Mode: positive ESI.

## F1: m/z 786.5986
minor: m/z 592.4708 [C32H67NO6P+]	728.5430	784.0663
moderate: m/z 627.5266	645.5070	645.5274	728.5147	768.4996
major: m/z 184.0723 [C9H12O4+•]	768.5554
Best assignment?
Level 3: PC 36:2 | C44H84NO8P | [M+H]+. Retention 307 s.

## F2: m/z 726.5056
minor: m/z 339.2959	543.4348
moderate: m/z 184.0734 [C5H15NO4P+]	341.3052 [C21H41O3+]
major: m/z 585.4881 [C38H65O4+]	726.5063 [precursor]
Annotation?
The ion is C40H73NO8P+. Likely class: Glycerophospholipids. (p = 0.90). Retention 299 s.

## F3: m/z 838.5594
minor: m/z 649.5147	785.5121 [C46H74O8P+]
moderate: m/z 803.5178
major: m/z 339.2892 [C21H39O3+]	385.2738	821.5251	838.5535 [precursor]
Annotation?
Best ion formula, uncertain: C46H81NO10P+. Retention 307 s.

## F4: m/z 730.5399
minor: m/z 313.2871	536.4363	571.4550	595.5475	695.4828	728.1325	728.2233
moderate: m/z 184.0731 [C5H15NO4P+]	571.4709 [C37H63O4+]	712.4943
major: m/z 589.4776 [C37H66O3P+]	730.5301
Identity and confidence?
Level 3: PC 32:2 | C40H76NO8P | [M+H]+. Retention 297 s.

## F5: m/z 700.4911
minor: m/z 185.0794
major: m/z 184.0733 [C5H15NO4P+]	700.4958 [precursor]
What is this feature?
C38H71NO8P+; most likely C38H70NO8P as [M+H]+. No structure assigned. Likely class: Glycerophospholipids. (p = 0.98). Retention 299 s.

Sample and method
Organism: Homo sapiens
Strain: Huh-7
Method: positive mode QTOF
Material: cultured liver cells
Study: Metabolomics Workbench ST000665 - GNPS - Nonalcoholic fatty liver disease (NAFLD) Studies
